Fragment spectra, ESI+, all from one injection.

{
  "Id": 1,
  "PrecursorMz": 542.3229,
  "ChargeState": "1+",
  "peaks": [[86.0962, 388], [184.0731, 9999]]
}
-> The ion is C28H49NO7P+. RT = 4.5 min CE 27.5.

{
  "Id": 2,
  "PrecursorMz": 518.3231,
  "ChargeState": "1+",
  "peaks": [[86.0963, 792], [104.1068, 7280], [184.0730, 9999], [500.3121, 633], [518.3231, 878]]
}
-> LPC 18:3, C26H48NO7P, [M+H]+; lysophosphatidylcholine by its class-specific fragments. Double-bond position and branching are not determined. RT = 4.8 min CE 27.5.
Fragment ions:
- 518.3231 C26H49NO7P+ (precursor)
- 500.3121 C26H47NO6P+ loss of H2O
- 104.1068 C5H14NO+
- 86.0963 C5H12N+

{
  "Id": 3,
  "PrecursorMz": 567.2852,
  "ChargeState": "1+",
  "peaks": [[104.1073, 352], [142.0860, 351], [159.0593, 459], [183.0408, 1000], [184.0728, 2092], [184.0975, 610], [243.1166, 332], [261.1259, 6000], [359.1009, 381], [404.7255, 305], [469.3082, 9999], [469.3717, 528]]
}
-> Ion C25H48N2O8PS+, likely [M+H]+ of C25H47N2O8PS; structure open. RT = 4.8 min CE 27.5.
Chance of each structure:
- CCCCC=CCCCCCCCC(=O)SCCNC(=O)CCNC(=O)C(O)C(C)(C)COP(=O)(O)O as [M+H]+ (0.30)
- CCCCCCCCCCCC(O)CC(=O)SCCNC(=O)CCNC(=O)C(O)C(C)(C)COP(=O)(O)O as [M+H-H2O]+ (0.13)
- something else (0.57)
Fragment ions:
- 469.3082 C25H45N2O4S+ loss of H3PO4
- 261.1259 C11H21N2O3S+
- 184.0975 C9H14NO3+
- 159.0593 C6H11N2OS+

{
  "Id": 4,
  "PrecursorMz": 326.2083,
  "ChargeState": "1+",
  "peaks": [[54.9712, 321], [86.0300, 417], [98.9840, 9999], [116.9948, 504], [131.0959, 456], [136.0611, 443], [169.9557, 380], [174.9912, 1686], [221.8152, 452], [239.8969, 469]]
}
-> Lauryl diethanolamide, CCCCCCCCCCCC(=O)N(CCO)CCO or a close isomer (C16H33NO3, [M+K]+). Another ion of the same compound would help confirm this. RT = 4.7 min CE 27.5.
Fragment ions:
- 116.9948 C2H6KO3+
- 98.9840 C2H4KO2+

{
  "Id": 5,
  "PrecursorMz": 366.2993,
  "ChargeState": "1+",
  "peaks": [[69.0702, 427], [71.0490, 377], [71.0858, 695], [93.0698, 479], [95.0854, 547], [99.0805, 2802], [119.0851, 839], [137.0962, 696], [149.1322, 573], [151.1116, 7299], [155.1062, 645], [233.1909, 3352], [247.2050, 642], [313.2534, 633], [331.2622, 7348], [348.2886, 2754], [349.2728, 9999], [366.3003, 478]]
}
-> The ion is C22H40NO3+. RT = 4.6 min CE 27.5.
Fragment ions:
- 366.3003 C22H40NO3+ (precursor)
- 349.2728 C22H37O3+ loss of NH3
- 348.2886 C22H38NO2+ loss of H2O
- 331.2622 C22H35O2+ loss of H2O + NH3
- 247.2050 C17H27O+
- 155.1062 C9H15O2+
- 151.1116 C10H15O+
- 149.1322 C11H17+
- 137.0962 C9H13O+
- 119.0851 C9H11+
- 99.0805 C6H11O+
- 95.0854 C7H11+
- 93.0698 C7H9+
- 71.0858 C5H11+
- 69.0702 C5H9+

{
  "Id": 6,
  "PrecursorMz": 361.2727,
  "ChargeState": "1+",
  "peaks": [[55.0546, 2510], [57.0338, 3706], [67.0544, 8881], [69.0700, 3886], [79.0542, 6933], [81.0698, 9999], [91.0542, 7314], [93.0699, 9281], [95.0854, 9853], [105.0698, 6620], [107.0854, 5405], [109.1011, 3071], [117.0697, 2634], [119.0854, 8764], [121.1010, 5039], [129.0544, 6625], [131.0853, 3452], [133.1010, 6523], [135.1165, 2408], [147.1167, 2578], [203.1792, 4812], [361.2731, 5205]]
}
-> The ion is C23H37O3+. RT = 4.5 min CE 27.5.
Fragment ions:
- 361.2731 C23H37O3+ (precursor)
- 203.1792 C15H23+
- 147.1167 C11H15+
- 135.1165 C10H15+
- 133.1010 C10H13+
- 131.0853 C10H11+
- 129.0544 C6H9O3+
- 121.1010 C9H13+
- 119.0854 C9H11+
- 117.0697 C9H9+
- 109.1011 C8H13+
- 107.0854 C8H11+
- 105.0698 C8H9+
- 95.0854 C7H11+
- 93.0699 C7H9+
- 91.0542 C7H7+
- 81.0698 C6H9+
- 79.0542 C6H7+
- 69.0700 C5H9+
- 67.0544 C5H7+
- 57.0338 C3H5O+
- 55.0546 C4H7+

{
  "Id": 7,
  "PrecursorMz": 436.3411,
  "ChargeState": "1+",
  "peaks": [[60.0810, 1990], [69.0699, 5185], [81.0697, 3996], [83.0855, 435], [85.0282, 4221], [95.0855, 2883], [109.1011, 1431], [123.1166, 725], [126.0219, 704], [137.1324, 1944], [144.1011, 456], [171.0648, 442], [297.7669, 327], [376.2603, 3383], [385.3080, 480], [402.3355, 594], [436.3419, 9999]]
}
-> The ion is C26H46NO4+. RT = 4.8 min CE 27.5.
Fragment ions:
- 436.3419 C26H46NO4+ (precursor)
- 376.2603 C23H36O4+•
- 171.0648 C8H11O4+
- 144.1011 C7H14NO2+
- 137.1324 C10H17+
- 123.1166 C9H15+
- 109.1011 C8H13+
- 95.0855 C7H11+
- 85.0282 C4H5O2+
- 83.0855 C6H11+
- 81.0697 C6H9+
- 69.0699 C5H9+
- 60.0810 C3H10N+

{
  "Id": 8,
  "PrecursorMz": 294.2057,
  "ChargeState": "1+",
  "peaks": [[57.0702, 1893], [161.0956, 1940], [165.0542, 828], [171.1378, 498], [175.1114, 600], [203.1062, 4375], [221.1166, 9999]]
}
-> The ion is C17H28NO3+. Likely class: Benzene and substituted derivatives. RT = 4.7 min CE 27.5.
Fragment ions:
- 221.1166 C13H17O3+ loss of C4H11N
- 175.1114 C12H15O+
- 171.1378 C10H19O2+
- 165.0542 C9H9O3+
- 161.0956 C11H13O+
- 57.0702 C4H9+

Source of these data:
MS platform: Thermo Q Exactive Orbitrap
Method: positive mode
Run type: pooled QC
Run details: material: Heart; genotype: WT; chromatography: Reversed phase; Imtakt Cadenza CD-C18 (150 x 2.1mm, 3um)
Data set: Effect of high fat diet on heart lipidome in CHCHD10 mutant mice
